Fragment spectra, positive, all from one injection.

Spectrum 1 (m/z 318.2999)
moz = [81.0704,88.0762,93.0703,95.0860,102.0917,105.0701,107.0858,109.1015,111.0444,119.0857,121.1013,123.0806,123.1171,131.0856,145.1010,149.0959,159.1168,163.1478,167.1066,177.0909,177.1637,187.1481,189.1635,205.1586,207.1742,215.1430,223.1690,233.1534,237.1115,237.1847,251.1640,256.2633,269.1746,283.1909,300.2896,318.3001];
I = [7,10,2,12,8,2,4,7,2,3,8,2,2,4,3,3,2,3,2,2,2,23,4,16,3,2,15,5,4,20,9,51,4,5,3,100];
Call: Composition C18H40NO3+; not identified further. Estimated probability 0.92. Retention 8.9 min.
Assigned peaks: 81.0704: C6H9+; 88.0762: C4H10NO+; 93.0703: C7H9+; 95.0860: C7H11+; 102.0917: C5H12NO+; 105.0701: C8H9+; 107.0858: C8H11+; 109.1015: C8H13+; 119.0857: C9H11+; 121.1013: C9H13+; 123.0806: C8H11O+; 123.1171: C9H15+; 163.1478: C12H19+; 256.2633: C16H34NO+; 318.3001: C18H40NO3+ (precursor)

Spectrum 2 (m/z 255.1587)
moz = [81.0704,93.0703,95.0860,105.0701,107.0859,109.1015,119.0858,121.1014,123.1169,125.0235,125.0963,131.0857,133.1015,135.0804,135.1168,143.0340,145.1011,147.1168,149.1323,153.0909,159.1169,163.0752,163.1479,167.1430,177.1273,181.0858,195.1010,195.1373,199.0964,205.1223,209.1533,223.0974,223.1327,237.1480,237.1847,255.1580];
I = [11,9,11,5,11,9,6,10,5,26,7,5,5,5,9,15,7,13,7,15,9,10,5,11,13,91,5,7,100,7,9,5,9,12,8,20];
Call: Likely formula C14H22O4 ([M+H]+, ion C14H23O4+). Estimated probability 0.97. Retention 8.9 min.
Assigned peaks: 81.0704: C6H9+; 93.0703: C7H9+; 95.0860: C7H11+; 105.0701: C8H9+; 107.0859: C8H11+; 109.1015: C8H13+; 119.0858: C9H11+; 121.1014: C9H13+; 123.1169: C9H15+; 125.0235: C6H5O3+; 125.0963: C8H13O+; 131.0857: C10H11+; 135.0804: C9H11O+; 135.1168: C10H15+; 143.0340: C6H7O4+; 145.1011: C11H13+; 147.1168: C11H15+; 149.1323: C11H17+; 153.0909: C9H13O2+; 159.1169: C12H15+; 163.1479: C12H19+; 167.1430: C11H19O+; 177.1273: C12H17O+; 181.0858: C10H13O3+; 199.0964: C10H15O4+; 205.1223: C13H17O2+; 209.1533: C13H21O2+; 223.1327: C13H19O3+; 255.1580: C14H23O4+ (precursor)

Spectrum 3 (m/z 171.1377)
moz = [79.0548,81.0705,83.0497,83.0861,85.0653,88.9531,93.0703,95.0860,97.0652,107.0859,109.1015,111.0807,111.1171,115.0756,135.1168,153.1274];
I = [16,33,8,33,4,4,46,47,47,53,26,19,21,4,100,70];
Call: Likely formula C10H18O2 ([M+H]+, ion C10H19O2+). Estimated probability 0.97. Retention 8.9 min.
Candidates for C10H18O2 [M+H]+, with the chance of each: 3-propan-2-ylheptane-2,6-dione, CC(=O)CCC(C(C)=O)C(C)C 0.11; delta-Decalactone, CCCCCC1CCCC(=O)O1 0.08; decane-2,9-dione, CC(=O)CCCCCCC(C)=O 0.04; not listed 0.77
Assigned peaks: 79.0548: C6H7+; 81.0705: C6H9+; 83.0497: C5H7O+; 83.0861: C6H11+; 85.0653: C5H9O+; 93.0703: C7H9+; 95.0860: C7H11+; 97.0652: C6H9O+; 107.0859: C8H11+; 109.1015: C8H13+; 111.0807: C7H11O+; 111.1171: C8H15+; 115.0756: C6H11O2+; 135.1168: C10H15+; 153.1274: C10H17O+

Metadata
Source given for the study: environmental samples
Instrument: Q Exactive
Study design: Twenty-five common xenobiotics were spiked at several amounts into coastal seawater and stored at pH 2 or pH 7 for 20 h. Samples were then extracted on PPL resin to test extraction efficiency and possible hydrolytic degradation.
Sample: time: 20 h; dose: 0 ng; storage ph: 2; treatment: xenobiotic mix spike; material: seawater extracted on PPL resin; setting: coastal seawater pier
Data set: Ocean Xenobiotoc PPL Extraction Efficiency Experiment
